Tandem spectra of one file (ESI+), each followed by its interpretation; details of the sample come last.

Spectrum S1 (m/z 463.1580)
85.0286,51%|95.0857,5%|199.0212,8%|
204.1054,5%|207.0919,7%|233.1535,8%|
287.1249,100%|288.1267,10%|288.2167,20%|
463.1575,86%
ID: C21H28NaO10+; most likely C21H28O10 as [M+Na]+. No structure assigned. Confidence 0.93. It comes off at 177 s.
Assigned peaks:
  85.0286 C4H5O2+
  95.0857 C7H11+
  199.0212 C6H8NaO6+
  233.1535 C15H21O2+
  287.1249 C15H20NaO4+
  463.1575 precursor

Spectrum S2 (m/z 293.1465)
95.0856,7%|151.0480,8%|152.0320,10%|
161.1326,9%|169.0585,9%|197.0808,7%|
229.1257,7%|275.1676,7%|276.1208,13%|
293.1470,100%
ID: C13H22N2NaO4+; most likely C13H22N2O4 as [M+Na]+. No structure assigned. Likely class: Carboxylic acids and derivatives. Confidence 0.97. It comes off at 177 s.
Assigned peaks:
  95.0856 C7H11+
  151.0480 C5H8N2NaO2+
  152.0320 C5H7NNaO3+
  161.1326 C12H17+
  169.0585 C5H10N2NaO3+
  197.0808 C10H13O4+
  276.1208 C13H19NNaO4+
  293.1470 precursor

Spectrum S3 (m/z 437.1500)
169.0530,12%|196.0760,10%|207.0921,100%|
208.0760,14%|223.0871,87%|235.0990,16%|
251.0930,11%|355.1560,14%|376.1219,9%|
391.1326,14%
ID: C22H22ClN6O2+; most likely C22H21ClN6O2 as [M+H]+. No structure assigned. Confidence 0.97. It comes off at 179 s.
Assigned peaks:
  169.0530 C8H10ClN2+
  196.0760 C13H10NO+
  207.0921 C14H11N2+
  208.0760 C14H10NO+
  223.0871 C14H11N2O+
  251.0930 C14H11N4O+
  355.1560 C22H19N4O+

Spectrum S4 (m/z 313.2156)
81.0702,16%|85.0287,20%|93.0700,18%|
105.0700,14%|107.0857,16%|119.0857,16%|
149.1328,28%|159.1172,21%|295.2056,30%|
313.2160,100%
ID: Composition C21H29O2+; not identified further. Possibly formed in the source. Confidence 1.00. It comes off at 179 s.
Assigned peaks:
  81.0702 C6H9+
  85.0287 C4H5O2+
  93.0700 C7H9+
  105.0700 C8H9+
  107.0857 C8H11+
  119.0857 C9H11+
  149.1328 C11H17+
  159.1172 C12H15+
  295.2056 C21H27O+
  313.2160 precursor

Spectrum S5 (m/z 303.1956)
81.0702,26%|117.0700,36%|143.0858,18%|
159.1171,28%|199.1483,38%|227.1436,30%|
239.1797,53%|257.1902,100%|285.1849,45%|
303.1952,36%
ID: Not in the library, but it fragments like Quadrone (CC1(C)CC23C4COC(=O)C2CCC1C3CC4=O) offset by +54.0470 = +C4H6. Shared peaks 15, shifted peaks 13. That gives C19H26O3 ([M+H]+). The scaffold is a hypothesis. It comes off at 180 s.
Assigned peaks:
  81.0702 C6H9+
  117.0700 C9H9+
  143.0858 C11H11+
  159.1171 C12H15+
  199.1483 C15H19+
  239.1797 C18H23+
  257.1902 C18H25O+
  285.1849 C19H25O2+
  303.1952 precursor

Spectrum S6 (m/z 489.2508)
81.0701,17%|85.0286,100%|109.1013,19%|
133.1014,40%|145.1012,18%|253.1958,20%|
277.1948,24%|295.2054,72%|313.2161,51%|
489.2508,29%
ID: Composition C27H37O8+; not identified further. Likely class: Steroids and steroid derivatives. Confidence 0.99. It comes off at 183 s.
Possible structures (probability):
  0.13 CC12CC(=O)C3C(CCC4CC(O)CCC43C)C1CCC2C(=O)COC1OC(C(=O)O)C(O)C(O)C1O as [M+H-2H2O]+
  0.03 C#CC1(OC2OC(C(=O)O)C(O)C(O)C2O)CCC2C3CCC4=CC(=O)CCC4C3CCC21CC as [M+H]+
  0.03 CC12CC(=O)C3C(CCC4CC(OC5OC(C(=O)O)C(O)C(O)C5O)CCC43C)C1CCC2C(=O)CO as [M+H-2H2O]+
  0.81 not listed
Assigned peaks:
  81.0701 C6H9+
  85.0286 C4H5O2+
  109.1013 C8H13+
  133.1014 C10H13+
  145.1012 C11H13+
  253.1958 C19H25+
  277.1948 C21H25+
  295.2054 C21H27O+
  313.2161 C21H29O2+
  489.2508 precursor

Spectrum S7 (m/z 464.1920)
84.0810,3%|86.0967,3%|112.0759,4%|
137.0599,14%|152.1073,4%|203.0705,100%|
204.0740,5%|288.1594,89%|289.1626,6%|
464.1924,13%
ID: C23H30NO9+; most likely C23H29NO9 as [M+H]+. No structure assigned. Likely class: Organooxygen compounds. Confidence 0.99. It comes off at 184 s.
Possible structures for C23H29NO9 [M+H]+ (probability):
  0.21 COc1cc(C=CC=CC(=O)N2CCCCC2)ccc1OC1OC(C(=O)O)C(O)C(O)C1O (in silico)
  0.03 COc1ccc(C=CC=CC(=O)N2CCCCC2)cc1OC1OC(C(=O)O)C(O)C(O)C1O (in silico)
  0.76 not listed
Assigned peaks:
  112.0759 C6H10NO+
  137.0599 C8H9O2+
  152.1073 C9H14NO+
  203.0705 C12H11O3+
  288.1594 C17H22NO3+
  464.1924 precursor

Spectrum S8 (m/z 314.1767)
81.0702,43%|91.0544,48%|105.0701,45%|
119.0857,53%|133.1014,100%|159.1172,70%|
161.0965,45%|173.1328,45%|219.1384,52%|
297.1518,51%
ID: Composition C16H28NO3S+; not identified further. Confidence 0.95. It comes off at 184 s.
Assigned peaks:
  81.0702 C6H9+
  91.0544 C7H7+
  105.0701 C8H9+
  119.0857 C9H11+
  133.1014 C10H13+
  159.1172 C12H15+
  161.0965 C11H13O+
  173.1328 C13H17+
  219.1384 C14H19O2+
  297.1518 C16H25O3S+

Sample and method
Source: Homo sapiens
Mass spectrometer: Q Exactive
Preparation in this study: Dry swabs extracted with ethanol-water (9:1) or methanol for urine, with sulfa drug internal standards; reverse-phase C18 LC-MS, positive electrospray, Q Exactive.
Method: C18 positive ESI, Q Exactive
Extract: methanol
Clinical group: healthy
Material: urine
Dataset: Amerindians UrbanizationGradient
